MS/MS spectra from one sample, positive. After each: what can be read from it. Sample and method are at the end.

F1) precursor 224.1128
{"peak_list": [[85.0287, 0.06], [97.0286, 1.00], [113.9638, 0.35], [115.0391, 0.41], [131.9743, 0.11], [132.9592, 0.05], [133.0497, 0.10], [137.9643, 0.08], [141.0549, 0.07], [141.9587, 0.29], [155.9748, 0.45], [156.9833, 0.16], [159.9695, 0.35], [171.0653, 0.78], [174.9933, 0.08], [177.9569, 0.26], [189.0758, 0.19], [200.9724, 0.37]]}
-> C8H18NO6+; most likely C8H14O6 as [M+NH4]+. No structure assigned. RT = 23 s.
Fragment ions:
- 189.0758 C8H13O5+ (H2O + NH3 lost)
- 171.0653 C8H11O4+ (2 H2O + NH3 lost)
- 141.0549 C7H9O3+ (CH9NO3 lost)
- 133.0497 C5H9O4+ (C3H9NO2 lost)
- 115.0391 C5H7O3+ (C3H11NO3 lost)
- 97.0286 C5H5O2+ (C3H13NO4 lost)
- 85.0287 C4H5O2+ (C4H13NO4 lost)

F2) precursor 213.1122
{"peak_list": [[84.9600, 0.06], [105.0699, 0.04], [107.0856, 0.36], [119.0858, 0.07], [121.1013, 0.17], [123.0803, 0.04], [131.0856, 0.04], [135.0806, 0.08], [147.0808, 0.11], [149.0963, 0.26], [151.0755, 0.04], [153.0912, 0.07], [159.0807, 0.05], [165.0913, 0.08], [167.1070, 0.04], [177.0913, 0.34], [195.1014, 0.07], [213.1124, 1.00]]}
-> C11H17O4+; most likely C11H16O4 as [M+H]+. No structure assigned. RT = 124 s.
Fragment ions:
- 213.1124 C11H17O4+ (precursor)
- 195.1014 C11H15O3+ (H2O lost)
- 177.0913 C11H13O2+ (2 H2O lost)
- 167.1070 C10H15O2+ (CH2O2 lost)
- 165.0913 C10H13O2+ (CH4O2 lost)
- 159.0807 C11H11O+ (3 H2O lost)
- 153.0912 C9H13O2+ (C2H4O2 lost)
- 151.0755 C9H11O2+ (C2H6O2 lost)
- 149.0963 C10H13O+ (CH2O2 + H2O lost)
- 147.0808 C10H11O+ (CH6O3 lost)
- 135.0806 C9H11O+ (C2H6O3 lost)
- 131.0856 C10H11+ (CH6O4 lost)
- 123.0803 C8H11O+ (C3H6O3 lost)
- 121.1013 C9H13+ (C2H4O4 lost)
- 119.0858 C9H11+ (C2H6O4 lost)
- 107.0856 C8H11+ (C3H6O4 lost)
- 105.0699 C8H9+ (C3H8O4 lost)

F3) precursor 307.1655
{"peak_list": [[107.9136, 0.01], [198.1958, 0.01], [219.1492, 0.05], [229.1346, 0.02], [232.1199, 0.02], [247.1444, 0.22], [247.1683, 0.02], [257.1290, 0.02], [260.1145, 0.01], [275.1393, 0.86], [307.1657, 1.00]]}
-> C16H23N2O4+; most likely C16H22N2O4 as [M+H]+. No structure assigned. RT = 130 s.
Fragment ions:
- 307.1657 C16H23N2O4+ (precursor)
- 275.1393 C15H19N2O3+ (CH4O lost)
- 247.1444 C14H19N2O2+ (C2H4O2 lost)
- 219.1492 C13H19N2O+ (C3H4O3 lost)

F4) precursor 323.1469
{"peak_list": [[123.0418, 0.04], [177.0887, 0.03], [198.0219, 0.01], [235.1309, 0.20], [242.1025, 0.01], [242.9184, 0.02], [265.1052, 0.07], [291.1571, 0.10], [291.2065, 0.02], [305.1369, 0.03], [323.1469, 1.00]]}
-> C15H24NaO6+; most likely C15H24O6 as [M+Na]+. No structure assigned. RT = 144 s.
Structure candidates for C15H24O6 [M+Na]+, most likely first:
- CC1(C)CC(=O)C2(OC3C(O)C(C)(O)CCC3C2(C)O)O1 (in silico) (8%)
- CC(=O)CCC1C(C)CCC(C(C)(O)C=O)C1(C=O)OO (5%)
- CC(=O)CCC1C(C)CCC(C(C)C(=O)O)C1(C=O)OO (4%)
- not listed (83%)
Fragment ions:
- 323.1469 C15H24NaO6+ (precursor)
- 305.1369 C15H22NaO5+ (H2O lost)
- 265.1052 C12H18NaO5+ (C3H6O lost)
- 235.1309 C12H20NaO3+ (C3H4O3 lost)
- 177.0887 C9H14NaO2+ (C6H10O4 lost)
- 123.0418 C5H8NaO2+

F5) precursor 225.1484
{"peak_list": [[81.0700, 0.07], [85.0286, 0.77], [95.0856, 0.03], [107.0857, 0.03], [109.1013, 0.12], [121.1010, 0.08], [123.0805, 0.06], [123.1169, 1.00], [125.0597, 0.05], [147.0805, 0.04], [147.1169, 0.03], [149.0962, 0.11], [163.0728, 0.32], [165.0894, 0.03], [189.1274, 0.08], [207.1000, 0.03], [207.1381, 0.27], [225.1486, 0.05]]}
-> C13H21O3+; most likely C13H20O3 as [M+H]+. No structure assigned. RT = 150 s.
Fragment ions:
- 225.1486 C13H21O3+ (precursor)
- 207.1381 C13H19O2+ (H2O lost)
- 189.1274 C13H17O+ (2 H2O lost)
- 149.0962 C10H13O+ (C3H8O2 lost)
- 125.0597 C7H9O2+ (C6H12O lost)
- 123.1169 C9H15+ (C4H6O3 lost)
- 123.0805 C8H11O+ (C5H10O2 lost)
- 121.1010 C9H13+ (C4H8O3 lost)
- 109.1013 C8H13+ (C5H8O3 lost)
- 85.0286 C4H5O2+ (C9H16O lost)
- 81.0700 C6H9+ (C7H12O3 lost)

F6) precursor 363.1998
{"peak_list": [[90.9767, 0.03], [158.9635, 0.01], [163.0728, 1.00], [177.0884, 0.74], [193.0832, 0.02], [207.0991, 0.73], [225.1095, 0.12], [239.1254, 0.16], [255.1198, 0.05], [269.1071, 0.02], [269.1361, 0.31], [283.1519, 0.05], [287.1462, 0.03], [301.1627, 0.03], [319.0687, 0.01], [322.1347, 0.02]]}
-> C13H27N6O6+; most likely C13H26N6O6 as [M+H]+. No structure assigned. Likely class: Organonitrogen compounds. RT = 168 s.
Structure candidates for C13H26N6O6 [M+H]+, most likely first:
- COCN(CO)c1nc(N(CO)COC)nc(N(COC)COC)n1 (46%)
- COCN(COC)c1nc(N(CO)CO)nc(N(COC)COC)n1 (23%)
- not listed (31%)
Fragment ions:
- 283.1519 C11H19N6O3+ (C2H8O3 lost)
- 269.1361 C10H17N6O3+ (C3H10O3 lost)
- 177.0884 C7H9N6+ (C6H18O6 lost)
- 163.0728 C6H7N6+

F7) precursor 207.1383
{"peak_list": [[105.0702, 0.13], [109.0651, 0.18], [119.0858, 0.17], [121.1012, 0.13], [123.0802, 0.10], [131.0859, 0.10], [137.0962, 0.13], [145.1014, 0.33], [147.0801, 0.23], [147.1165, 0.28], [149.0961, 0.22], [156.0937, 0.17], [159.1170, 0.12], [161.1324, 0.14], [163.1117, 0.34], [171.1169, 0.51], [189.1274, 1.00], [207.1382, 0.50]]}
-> Composition C13H19O2+; not identified further. RT = 169 s.
Fragment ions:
- 207.1382 C13H19O2+ (precursor)
- 189.1274 C13H17O+ (H2O lost)
- 171.1169 C13H15+ (2 H2O lost)
- 163.1117 C11H15O+ (C2H4O lost)
- 161.1324 C12H17+ (CH2O2 lost)
- 159.1170 C12H15+ (CH4O2 lost)
- 156.0937 C12H12+•
- 149.0961 C10H13O+ (C3H6O lost)
- 147.1165 C11H15+ (C2H4O2 lost)
- 147.0801 C10H11O+ (C3H8O lost)
- 145.1014 C11H13+ (C2H6O2 lost)
- 137.0962 C9H13O+ (C4H6O lost)
- 131.0859 C10H11+ (C3H8O2 lost)
- 123.0802 C8H11O+ (C5H8O lost)
- 121.1012 C9H13+ (C4H6O2 lost)
- 119.0858 C9H11+ (C4H8O2 lost)
- 109.0651 C7H9O+ (C6H10O lost)
- 105.0702 C8H9+ (C5H10O2 lost)

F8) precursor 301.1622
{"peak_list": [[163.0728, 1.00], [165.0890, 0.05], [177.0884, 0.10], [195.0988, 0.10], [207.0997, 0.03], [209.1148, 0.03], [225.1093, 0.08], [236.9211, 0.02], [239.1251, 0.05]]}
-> C11H21N6O4+; most likely C11H20N6O4 as [M+H]+. No structure assigned. RT = 173 s.
Structure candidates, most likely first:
- COCNc1nc(N(CO)COC)nc(N(CO)COC)n1 as [M+H-H2O]+ (18%)
- COCNc1nc(NC(C)=O)nc(N(COC)COC)n1 as [M+H]+ (7%)
- COCN(CO)c1nc(NCO)nc(N(COC)COC)n1 as [M+H-H2O]+ (6%)
- COCNc1nc(N(C)COC)nc(N(C=O)COC)n1 as [M+H]+ (4%)
- not listed (65%)
Fragment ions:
- 239.1251 C9H15N6O2+ (C2H6O2 lost)
- 225.1093 C8H13N6O2+ (C3H8O2 lost)
- 195.0988 C7H11N6O+ (C4H10O3 lost)
- 165.0890 C6H9N6+ (C5H12O4 lost)
- 163.0728 C6H7N6+ (C5H14O4 lost)

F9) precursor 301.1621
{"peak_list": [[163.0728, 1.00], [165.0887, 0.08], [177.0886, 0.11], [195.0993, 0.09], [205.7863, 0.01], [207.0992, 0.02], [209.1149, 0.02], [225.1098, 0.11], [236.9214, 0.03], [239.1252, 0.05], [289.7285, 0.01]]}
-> C11H21N6O4+; most likely C11H20N6O4 as [M+H]+. No structure assigned. RT = 178 s.
Structure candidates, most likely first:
- COCNc1nc(N(CO)COC)nc(N(CO)COC)n1 as [M+H-H2O]+ (18%)
- COCNc1nc(NC(C)=O)nc(N(COC)COC)n1 as [M+H]+ (7%)
- COCN(CO)c1nc(NCO)nc(N(COC)COC)n1 as [M+H-H2O]+ (6%)
- COCNc1nc(N(C)COC)nc(N(C=O)COC)n1 as [M+H]+ (4%)
- not listed (65%)
Fragment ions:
- 239.1252 C9H15N6O2+ (C2H6O2 lost)
- 225.1098 C8H13N6O2+ (C3H8O2 lost)
- 195.0993 C7H11N6O+ (C4H10O3 lost)
- 165.0887 C6H9N6+ (C5H12O4 lost)
- 163.0728 C6H7N6+ (C5H14O4 lost)

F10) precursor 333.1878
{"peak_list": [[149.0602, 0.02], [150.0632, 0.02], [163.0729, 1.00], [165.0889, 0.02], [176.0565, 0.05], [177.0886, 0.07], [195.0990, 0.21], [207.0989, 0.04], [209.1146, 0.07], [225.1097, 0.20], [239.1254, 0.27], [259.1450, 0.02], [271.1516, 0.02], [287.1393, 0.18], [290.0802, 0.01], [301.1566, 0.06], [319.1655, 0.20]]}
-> C12H25N6O5+; most likely C12H24N6O5 as [M+H]+. No structure assigned. RT = 184 s.
Structure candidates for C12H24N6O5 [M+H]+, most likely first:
- COCN(COC)c1nc(NCO)nc(N(COC)COC)n1 (47%)
- COCNc1nc(N(CO)COC)nc(N(COC)COC)n1 (30%)
- not listed (23%)
Fragment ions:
- 239.1254 C9H15N6O2+ (C3H10O3 lost)
- 177.0886 C7H9N6+ (C5H16O5 lost)
- 176.0565 C7H6N5O+ (C5H19NO4 lost)
- 163.0729 C6H7N6+ (C6H18O5 lost)

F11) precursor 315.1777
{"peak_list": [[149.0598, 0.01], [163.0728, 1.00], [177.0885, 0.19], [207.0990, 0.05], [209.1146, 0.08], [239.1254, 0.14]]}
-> Composition C12H23N6O4+; not identified further. Another ion of the same compound would help confirm this. RT = 184 s.
Fragment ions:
- 239.1254 C9H15N6O2+ (C3H8O2 lost)
- 209.1146 C8H13N6O+ (C4H10O3 lost)
- 163.0728 C6H7N6+ (C6H16O4 lost)

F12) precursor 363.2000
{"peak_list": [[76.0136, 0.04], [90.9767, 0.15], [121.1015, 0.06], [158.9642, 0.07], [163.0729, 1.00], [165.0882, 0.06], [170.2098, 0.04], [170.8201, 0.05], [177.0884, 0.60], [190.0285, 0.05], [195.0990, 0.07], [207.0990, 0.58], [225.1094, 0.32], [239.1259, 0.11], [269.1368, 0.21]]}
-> C13H27N6O6+; most likely C13H26N6O6 as [M+H]+. No structure assigned. Likely class: Organonitrogen compounds. RT = 187 s.
Structure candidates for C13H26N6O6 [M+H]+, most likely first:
- COCN(CO)c1nc(N(CO)COC)nc(N(COC)COC)n1 (46%)
- COCN(COC)c1nc(N(CO)CO)nc(N(COC)COC)n1 (23%)
- not listed (31%)
Fragment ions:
- 269.1368 C10H17N6O3+ (C3H10O3 lost)
- 239.1259 C11H17N3O3+•
- 195.0990 C7H11N6O+ (C6H16O5 lost)
- 177.0884 C7H9N6+ (C6H18O6 lost)
- 165.0882 C6H9N6+ (C7H18O6 lost)
- 163.0729 C6H7N6+
- 121.1015 C9H13+

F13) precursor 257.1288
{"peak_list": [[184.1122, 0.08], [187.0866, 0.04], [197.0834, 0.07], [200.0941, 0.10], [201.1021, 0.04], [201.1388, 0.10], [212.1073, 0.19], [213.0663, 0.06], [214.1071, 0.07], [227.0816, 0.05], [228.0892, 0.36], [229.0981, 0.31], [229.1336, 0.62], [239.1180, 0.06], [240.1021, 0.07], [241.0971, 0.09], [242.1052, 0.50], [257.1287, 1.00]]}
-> Composition C15H17N2O2+; not identified further. RT = 195 s.
Fragment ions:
- 257.1287 C15H17N2O2+ (precursor)
- 242.1052 C14H14N2O2+•
- 241.0971 C14H13N2O2+ (CH4 lost)
- 240.1021 C15H14NO2+ (NH3 lost)
- 239.1180 C15H15N2O+ (H2O lost)
- 229.1336 C14H17N2O+ (CO lost)
- 229.0981 C13H13N2O2+ (C2H4 lost)
- 228.0892 C13H12N2O2+•
- 227.0816 C13H11N2O2+ (C2H6 lost)
- 213.0663 C12H9N2O2+ (C3H8 lost)
- 212.1073 C14H14NO+ (CH3NO lost)
- 201.1388 C13H17N2+ (C2O2 lost)
- 201.1021 C12H13N2O+ (C3H4O lost)
- 200.0941 C12H12N2O+•
- 197.0834 C13H11NO+•
- 187.0866 C11H11N2O+ (C4H6O lost)
- 184.1122 C13H14N+ (C2H3NO2 lost)

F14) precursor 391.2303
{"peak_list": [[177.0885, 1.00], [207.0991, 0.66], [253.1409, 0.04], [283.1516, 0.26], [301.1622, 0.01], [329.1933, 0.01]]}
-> Level 2: Hexa(methoxymethyl)melamine | C15H30N6O6 | [M+H]+ | COCN(COC)c1nc(N(COC)COC)nc(N(COC)COC)n1. Class: Organic nitrogen compounds / Organonitrogen compounds. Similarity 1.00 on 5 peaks. RT = 208 s.
Fragment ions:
- 329.1933 C13H25N6O4+ (C2H6O2 lost)
- 301.1622 C11H21N6O4+ (C4H10O2 lost)
- 207.0991 C8H11N6O+ (C7H20O5 lost)
- 177.0885 C7H9N6+

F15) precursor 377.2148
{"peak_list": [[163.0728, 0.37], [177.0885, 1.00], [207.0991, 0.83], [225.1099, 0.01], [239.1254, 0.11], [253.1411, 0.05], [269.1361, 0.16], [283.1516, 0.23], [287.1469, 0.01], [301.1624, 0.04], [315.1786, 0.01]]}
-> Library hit: COCN(CO)c1nc(N(COC)COC)nc(N(COC)COC)n1; C14H28N6O6; [M+H]+. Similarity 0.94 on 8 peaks. RT = 208 s.
Fragment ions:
- 301.1624 C11H21N6O4+ (C3H8O2 lost)
- 287.1469 C10H19N6O4+ (C4H10O2 lost)
- 283.1516 C11H19N6O3+ (C3H10O3 lost)
- 269.1361 C12H19N3O4+•
- 207.0991 C8H11N6O+ (C6H18O5 lost)
- 177.0885 C7H9N6+
- 163.0728 C6H7N6+

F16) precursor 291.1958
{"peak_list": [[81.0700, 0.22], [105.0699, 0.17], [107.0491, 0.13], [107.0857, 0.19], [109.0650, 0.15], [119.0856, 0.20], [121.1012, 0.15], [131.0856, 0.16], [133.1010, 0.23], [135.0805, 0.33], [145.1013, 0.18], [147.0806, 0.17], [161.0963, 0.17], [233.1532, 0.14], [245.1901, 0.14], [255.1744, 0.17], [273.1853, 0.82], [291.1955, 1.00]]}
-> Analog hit: Dihydroartemisinin | CC1CCC2C(C)C(O)OC3OC4(C)CCC1C32OO4 | [M+H-2H2O]+ | delta +42.0470 | +C3H6. That gives C18H27O3+. The link is tentative. RT = 213 s.
Fragment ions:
- 291.1955 C18H27O3+ (precursor)
- 273.1853 C18H25O2+ (H2O lost)
- 255.1744 C18H23O+ (2 H2O lost)
- 245.1901 C17H25O+ (CH2O2 lost)
- 233.1532 C15H21O2+ (C3H6O lost)
- 161.0963 C11H13O+ (C7H14O2 lost)
- 147.0806 C10H11O+ (C8H16O2 lost)
- 145.1013 C11H13+ (C7H14O3 lost)
- 135.0805 C9H11O+ (C9H16O2 lost)
- 133.1010 C10H13+ (C8H14O3 lost)
- 131.0856 C10H11+ (C8H16O3 lost)
- 121.1012 C9H13+ (C9H14O3 lost)
- 119.0856 C9H11+ (C9H16O3 lost)
- 109.0650 C7H9O+ (C11H18O2 lost)
- 107.0857 C8H11+ (C10H16O3 lost)
- 105.0699 C8H9+ (C10H18O3 lost)
- 81.0700 C6H9+

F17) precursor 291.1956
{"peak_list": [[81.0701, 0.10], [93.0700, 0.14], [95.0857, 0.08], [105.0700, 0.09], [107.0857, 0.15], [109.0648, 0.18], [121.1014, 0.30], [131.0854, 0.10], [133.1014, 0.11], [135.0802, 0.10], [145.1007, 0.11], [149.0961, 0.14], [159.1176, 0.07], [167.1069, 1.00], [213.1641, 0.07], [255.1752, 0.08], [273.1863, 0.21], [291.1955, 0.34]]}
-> Composition C18H27O3+; not identified further. RT = 218 s.
Fragment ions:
- 291.1955 C18H27O3+ (precursor)
- 273.1863 C18H25O2+ (H2O lost)
- 255.1752 C18H23O+ (2 H2O lost)
- 213.1641 C16H21+ (C2H6O3 lost)
- 167.1069 C10H15O2+ (C8H12O lost)
- 159.1176 C12H15+ (C6H12O3 lost)
- 149.0961 C10H13O+ (C8H14O2 lost)
- 145.1007 C11H13+ (C7H14O3 lost)
- 135.0802 C9H11O+ (C9H16O2 lost)
- 133.1014 C10H13+ (C8H14O3 lost)
- 131.0854 C10H11+ (C8H16O3 lost)
- 121.1014 C9H13+ (C9H14O3 lost)
- 109.0648 C7H9O+ (C11H18O2 lost)
- 107.0857 C8H11+ (C10H16O3 lost)
- 105.0700 C8H9+ (C10H18O3 lost)
- 95.0857 C7H11+ (C11H16O3 lost)
- 93.0700 C7H9+ (C11H18O3 lost)
- 81.0701 C6H9+

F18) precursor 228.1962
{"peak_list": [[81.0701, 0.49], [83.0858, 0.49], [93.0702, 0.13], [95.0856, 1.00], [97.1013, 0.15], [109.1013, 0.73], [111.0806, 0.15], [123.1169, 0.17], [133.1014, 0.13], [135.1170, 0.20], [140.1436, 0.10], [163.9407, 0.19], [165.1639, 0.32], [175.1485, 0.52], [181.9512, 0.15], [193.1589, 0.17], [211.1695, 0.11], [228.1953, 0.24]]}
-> Composition C13H26NO2+; not identified further. Likely class: Fatty Acyls. RT = 223 s.
Fragment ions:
- 228.1953 C13H26NO2+ (precursor)
- 211.1695 C13H23O2+ (NH3 lost)
- 193.1589 C13H21O+ (H2O + NH3 lost)
- 175.1485 C13H19+ (2 H2O + NH3 lost)
- 165.1639 C12H21+ (CH5NO2 lost)
- 140.1436 C9H18N+ (C4H8O2 lost)
- 135.1170 C10H15+ (C3H11NO2 lost)
- 133.1014 C10H13+ (C3H13NO2 lost)
- 123.1169 C9H15+ (C4H11NO2 lost)
- 111.0806 C7H11O+ (C6H15NO lost)
- 109.1013 C8H13+ (C5H13NO2 lost)
- 97.1013 C7H13+ (C6H13NO2 lost)
- 95.0856 C7H11+ (C6H15NO2 lost)
- 93.0702 C7H9+ (C6H17NO2 lost)
- 83.0858 C6H11+ (C7H15NO2 lost)
- 81.0701 C6H9+ (C7H17NO2 lost)

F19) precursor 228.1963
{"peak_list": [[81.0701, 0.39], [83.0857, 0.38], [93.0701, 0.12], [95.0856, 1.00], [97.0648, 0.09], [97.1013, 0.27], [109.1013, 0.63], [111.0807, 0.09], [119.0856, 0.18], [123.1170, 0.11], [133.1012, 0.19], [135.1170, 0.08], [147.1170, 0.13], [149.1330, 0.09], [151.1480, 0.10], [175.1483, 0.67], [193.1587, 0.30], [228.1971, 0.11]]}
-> Composition C13H26NO2+; not identified further. RT = 228 s.
Fragment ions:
- 228.1971 C13H26NO2+ (precursor)
- 193.1587 C13H21O+ (H2O + NH3 lost)
- 175.1483 C13H19+ (2 H2O + NH3 lost)
- 151.1480 C11H19+ (C2H7NO2 lost)
- 149.1330 C11H17+ (C2H9NO2 lost)
- 147.1170 C11H15+ (C2H11NO2 lost)
- 135.1170 C10H15+ (C3H11NO2 lost)
- 133.1012 C10H13+ (C3H13NO2 lost)
- 123.1170 C9H15+ (C4H11NO2 lost)
- 119.0856 C9H11+ (C4H15NO2 lost)
- 111.0807 C7H11O+ (C6H15NO lost)
- 109.1013 C8H13+ (C5H13NO2 lost)
- 97.1013 C7H13+ (C6H13NO2 lost)
- 97.0648 C6H9O+ (C7H17NO lost)
- 95.0856 C7H11+ (C6H15NO2 lost)
- 93.0701 C7H9+ (C6H17NO2 lost)
- 83.0857 C6H11+ (C7H15NO2 lost)
- 81.0701 C6H9+ (C7H17NO2 lost)

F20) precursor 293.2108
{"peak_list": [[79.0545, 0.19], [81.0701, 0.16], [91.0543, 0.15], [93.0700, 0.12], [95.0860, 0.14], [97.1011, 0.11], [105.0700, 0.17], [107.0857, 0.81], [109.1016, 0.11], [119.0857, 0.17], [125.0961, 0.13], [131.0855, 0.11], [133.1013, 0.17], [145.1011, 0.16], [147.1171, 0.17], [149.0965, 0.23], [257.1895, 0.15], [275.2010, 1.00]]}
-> Composition C18H29O3+; not identified further. RT = 235 s.
Fragment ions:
- 275.2010 C18H27O2+ (H2O lost)
- 257.1895 C18H25O+ (2 H2O lost)
- 149.0965 C10H13O+ (C8H16O2 lost)
- 147.1171 C11H15+ (C7H14O3 lost)
- 145.1011 C11H13+ (C7H16O3 lost)
- 133.1013 C10H13+ (C8H16O3 lost)
- 131.0855 C10H11+ (C8H18O3 lost)
- 125.0961 C8H13O+ (C10H16O2 lost)
- 119.0857 C9H11+ (C9H18O3 lost)
- 109.1016 C8H13+ (C10H16O3 lost)
- 107.0857 C8H11+ (C10H18O3 lost)
- 105.0700 C8H9+ (C10H20O3 lost)
- 97.1011 C7H13+ (C11H16O3 lost)
- 95.0860 C7H11+ (C11H18O3 lost)
- 93.0700 C7H9+
- 91.0543 C7H7+
- 81.0701 C6H9+
- 79.0545 C6H7+

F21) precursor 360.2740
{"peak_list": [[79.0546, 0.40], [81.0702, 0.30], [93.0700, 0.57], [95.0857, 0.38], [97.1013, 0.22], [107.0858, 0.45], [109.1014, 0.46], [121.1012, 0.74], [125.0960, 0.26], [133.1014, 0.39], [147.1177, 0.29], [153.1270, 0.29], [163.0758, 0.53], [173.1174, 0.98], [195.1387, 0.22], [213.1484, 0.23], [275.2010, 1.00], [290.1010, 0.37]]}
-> C19H38NO5+; most likely C19H34O5 as [M+NH4]+. No structure assigned. Likely class: Fatty Acyls. RT = 236 s.
Fragment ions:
- 275.2010 C18H27O2+ (CH11NO3 lost)
- 213.1484 C12H21O3+ (C7H17NO2 lost)
- 195.1387 C12H19O2+ (C7H19NO3 lost)
- 173.1174 C9H17O3+ (C10H21NO2 lost)
- 163.0758 C10H11O2+ (C9H27NO3 lost)
- 153.1270 C10H17O+
- 147.1177 C11H15+
- 133.1014 C10H13+
- 125.0960 C8H13O+
- 121.1012 C9H13+
- 109.1014 C8H13+
- 107.0858 C8H11+
- 97.1013 C7H13+
- 95.0857 C7H11+
- 93.0700 C7H9+
- 81.0702 C6H9+
- 79.0546 C6H7+

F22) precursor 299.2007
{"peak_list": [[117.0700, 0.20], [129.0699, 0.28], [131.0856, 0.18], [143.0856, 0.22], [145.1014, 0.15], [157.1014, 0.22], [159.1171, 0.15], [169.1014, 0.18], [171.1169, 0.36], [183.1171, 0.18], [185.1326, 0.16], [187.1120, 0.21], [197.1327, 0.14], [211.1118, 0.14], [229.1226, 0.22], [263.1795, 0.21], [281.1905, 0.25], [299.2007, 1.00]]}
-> Composition C20H27O2+; not identified further. RT = 236 s.
Fragment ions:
- 299.2007 C20H27O2+ (precursor)
- 281.1905 C20H25O+ (H2O lost)
- 263.1795 C20H23+ (2 H2O lost)
- 229.1226 C15H17O2+ (C5H10 lost)
- 211.1118 C15H15O+ (C5H12O lost)
- 197.1327 C15H17+ (C5H10O2 lost)
- 187.1120 C13H15O+ (C7H12O lost)
- 185.1326 C14H17+ (C6H10O2 lost)
- 183.1171 C14H15+ (C6H12O2 lost)
- 171.1169 C13H15+ (C7H12O2 lost)
- 169.1014 C13H13+ (C7H14O2 lost)
- 159.1171 C12H15+ (C8H12O2 lost)
- 157.1014 C12H13+ (C8H14O2 lost)
- 145.1014 C11H13+ (C9H14O2 lost)
- 143.0856 C11H11+ (C9H16O2 lost)
- 131.0856 C10H11+ (C10H16O2 lost)
- 129.0699 C10H9+ (C10H18O2 lost)
- 117.0700 C9H9+ (C11H18O2 lost)

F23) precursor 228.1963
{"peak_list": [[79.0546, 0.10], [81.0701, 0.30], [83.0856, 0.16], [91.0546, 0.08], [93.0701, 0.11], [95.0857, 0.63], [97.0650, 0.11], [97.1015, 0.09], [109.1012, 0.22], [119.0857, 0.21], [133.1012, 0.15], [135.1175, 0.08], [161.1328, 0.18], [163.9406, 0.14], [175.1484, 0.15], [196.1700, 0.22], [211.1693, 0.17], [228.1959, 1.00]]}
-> C13H26NO2+; most likely C13H25NO2 as [M+H]+. No structure assigned. RT = 239 s.
Fragment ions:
- 228.1959 C13H26NO2+ (precursor)
- 211.1693 C13H23O2+ (NH3 lost)
- 196.1700 C12H22NO+ (CH4O lost)
- 175.1484 C13H19+ (2 H2O + NH3 lost)
- 161.1328 C12H17+ (CH9NO2 lost)
- 135.1175 C10H15+ (C3H11NO2 lost)
- 133.1012 C10H13+ (C3H13NO2 lost)
- 119.0857 C9H11+ (C4H15NO2 lost)
- 109.1012 C8H13+ (C5H13NO2 lost)
- 97.1015 C7H13+ (C6H13NO2 lost)
- 97.0650 C6H9O+ (C7H17NO lost)
- 95.0857 C7H11+ (C6H15NO2 lost)
- 93.0701 C7H9+ (C6H17NO2 lost)
- 91.0546 C7H7+ (C6H19NO2 lost)
- 83.0856 C6H11+ (C7H15NO2 lost)
- 81.0701 C6H9+ (C7H17NO2 lost)
- 79.0546 C6H7+ (C7H19NO2 lost)

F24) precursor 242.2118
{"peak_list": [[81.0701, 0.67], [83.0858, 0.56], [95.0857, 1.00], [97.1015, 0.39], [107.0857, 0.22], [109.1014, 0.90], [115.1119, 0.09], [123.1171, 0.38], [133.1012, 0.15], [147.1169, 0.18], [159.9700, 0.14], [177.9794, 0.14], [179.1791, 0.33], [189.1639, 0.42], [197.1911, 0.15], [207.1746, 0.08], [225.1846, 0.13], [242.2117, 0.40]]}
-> Composition C14H28NO2+; not identified further. RT = 240 s.
Fragment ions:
- 242.2117 C14H28NO2+ (precursor)
- 225.1846 C14H25O2+ (NH3 lost)
- 207.1746 C14H23O+ (H2O + NH3 lost)
- 197.1911 C13H25O+ (CH3NO lost)
- 189.1639 C14H21+ (2 H2O + NH3 lost)
- 179.1791 C13H23+ (CH5NO2 lost)
- 147.1169 C11H15+ (C3H13NO2 lost)
- 133.1012 C10H13+ (C4H15NO2 lost)
- 123.1171 C9H15+ (C5H13NO2 lost)
- 115.1119 C7H15O+ (C7H13NO lost)
- 109.1014 C8H13+ (C6H15NO2 lost)
- 107.0857 C8H11+ (C6H17NO2 lost)
- 97.1015 C7H13+ (C7H15NO2 lost)
- 95.0857 C7H11+ (C7H17NO2 lost)
- 83.0858 C6H11+ (C8H17NO2 lost)
- 81.0701 C6H9+ (C8H19NO2 lost)

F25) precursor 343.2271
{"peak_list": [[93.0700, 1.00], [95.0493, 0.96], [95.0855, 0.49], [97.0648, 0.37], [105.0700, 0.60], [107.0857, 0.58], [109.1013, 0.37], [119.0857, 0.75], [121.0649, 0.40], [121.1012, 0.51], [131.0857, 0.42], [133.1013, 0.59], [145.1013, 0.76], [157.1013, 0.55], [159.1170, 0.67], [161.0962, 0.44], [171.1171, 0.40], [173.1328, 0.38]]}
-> Composition C22H31O3+; not identified further. RT = 271 s.
Fragment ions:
- 173.1328 C13H17+ (C9H14O3 lost)
- 171.1171 C13H15+ (C9H16O3 lost)
- 161.0962 C11H13O+ (C11H18O2 lost)
- 159.1170 C12H15+ (C10H16O3 lost)
- 157.1013 C12H13+ (C10H18O3 lost)
- 145.1013 C11H13+ (C11H18O3 lost)
- 133.1013 C10H13+
- 131.0857 C10H11+
- 121.1012 C9H13+
- 121.0649 C8H9O+
- 119.0857 C9H11+
- 109.1013 C8H13+
- 107.0857 C8H11+
- 105.0700 C8H9+
- 97.0648 C6H9O+
- 95.0855 C7H11+
- 95.0493 C6H7O+
- 93.0700 C7H9+

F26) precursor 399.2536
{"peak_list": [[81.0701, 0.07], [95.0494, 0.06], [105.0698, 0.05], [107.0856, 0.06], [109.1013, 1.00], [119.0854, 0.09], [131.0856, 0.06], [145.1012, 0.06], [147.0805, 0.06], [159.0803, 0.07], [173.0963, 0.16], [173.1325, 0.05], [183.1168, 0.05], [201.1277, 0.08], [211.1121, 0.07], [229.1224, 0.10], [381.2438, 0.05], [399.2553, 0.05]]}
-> Composition C25H35O4+; not identified further. RT = 284 s.
Fragment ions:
- 399.2553 C25H35O4+ (precursor)
- 381.2438 C25H33O3+ (H2O lost)
- 229.1224 C15H17O2+ (C10H18O2 lost)
- 211.1121 C15H15O+ (C10H20O3 lost)
- 201.1277 C14H17O+ (C11H18O3 lost)
- 183.1168 C14H15+
- 173.1325 C13H17+
- 173.0963 C12H13O+
- 159.0803 C11H11O+
- 147.0805 C10H11O+
- 145.1012 C11H13+
- 131.0856 C10H11+
- 119.0854 C9H11+
- 109.1013 C8H13+
- 107.0856 C8H11+
- 105.0698 C8H9+
- 95.0494 C6H7O+
- 81.0701 C6H9+

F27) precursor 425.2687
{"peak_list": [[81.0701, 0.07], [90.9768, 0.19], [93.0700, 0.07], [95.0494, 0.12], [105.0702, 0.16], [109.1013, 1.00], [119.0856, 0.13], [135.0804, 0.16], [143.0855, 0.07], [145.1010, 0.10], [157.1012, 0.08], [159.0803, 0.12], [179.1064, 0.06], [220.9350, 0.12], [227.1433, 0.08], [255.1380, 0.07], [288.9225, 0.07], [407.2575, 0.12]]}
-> Composition C27H37O4+; not identified further. Likely class: Prenol lipids. RT = 299 s.
Fragment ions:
- 407.2575 C27H35O3+ (H2O lost)
- 255.1380 C17H19O2+ (C10H18O2 lost)
- 227.1433 C16H19O+ (C11H18O3 lost)
- 179.1064 C11H15O2+
- 159.0803 C11H11O+
- 157.1012 C12H13+
- 145.1010 C11H13+
- 143.0855 C11H11+
- 135.0804 C9H11O+
- 119.0856 C9H11+
- 109.1013 C8H13+
- 105.0702 C8H9+
- 95.0494 C6H7O+
- 93.0700 C7H9+
- 81.0701 C6H9+

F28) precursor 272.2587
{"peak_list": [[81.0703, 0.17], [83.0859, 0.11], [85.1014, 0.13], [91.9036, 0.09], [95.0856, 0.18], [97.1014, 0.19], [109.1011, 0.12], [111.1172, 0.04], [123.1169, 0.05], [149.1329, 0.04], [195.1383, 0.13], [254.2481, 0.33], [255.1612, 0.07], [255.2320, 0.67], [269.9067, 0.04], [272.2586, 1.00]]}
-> Level 3: C16H33NO2 | [M+H]+ | Myristoyl Ethanolamide or isomer | CCCCCCCCCCCCCC(=O)NCCO The spectrum does not place double bonds or branches. (Organonitrogen compounds). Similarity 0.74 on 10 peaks. RT = 305 s.
Fragment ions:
- 272.2586 C16H34NO2+ (precursor)
- 255.2320 C16H31O2+ (NH3 lost)
- 254.2481 C16H32NO+ (H2O lost)
- 123.1169 C9H15+ (C7H19NO2 lost)
- 111.1172 C8H15+ (C8H19NO2 lost)
- 109.1011 C8H13+ (C8H21NO2 lost)
- 97.1014 C7H13+ (C9H21NO2 lost)
- 95.0856 C7H11+ (C9H23NO2 lost)
- 85.1014 C6H13+ (C10H21NO2 lost)
- 83.0859 C6H11+ (C10H23NO2 lost)
- 81.0703 C6H9+ (C10H25NO2 lost)

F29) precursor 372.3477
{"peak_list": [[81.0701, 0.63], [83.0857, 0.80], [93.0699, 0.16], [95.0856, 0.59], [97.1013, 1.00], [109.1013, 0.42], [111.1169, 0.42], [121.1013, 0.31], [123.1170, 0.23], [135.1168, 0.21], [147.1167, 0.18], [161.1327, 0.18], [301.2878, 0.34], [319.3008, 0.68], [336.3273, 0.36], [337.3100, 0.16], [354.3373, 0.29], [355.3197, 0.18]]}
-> Composition C22H46NO3+; not identified further. RT = 308 s.
Fragment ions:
- 355.3197 C22H43O3+ (NH3 lost)
- 354.3373 C22H44NO2+ (H2O lost)
- 337.3100 C22H41O2+ (H2O + NH3 lost)
- 336.3273 C22H42NO+ (2 H2O lost)
- 319.3008 C22H39O+ (2 H2O + NH3 lost)
- 161.1327 C12H17+
- 147.1167 C11H15+
- 135.1168 C10H15+
- 123.1170 C9H15+
- 121.1013 C9H13+
- 111.1169 C8H15+
- 109.1013 C8H13+
- 97.1013 C7H13+
- 95.0856 C7H11+
- 93.0699 C7H9+
- 83.0857 C6H11+
- 81.0701 C6H9+

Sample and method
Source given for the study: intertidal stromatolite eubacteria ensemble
Mass spectrometer: Q Exactive
Preparation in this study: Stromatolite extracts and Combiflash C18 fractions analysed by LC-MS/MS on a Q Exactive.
Setting: intertidal pool
Study: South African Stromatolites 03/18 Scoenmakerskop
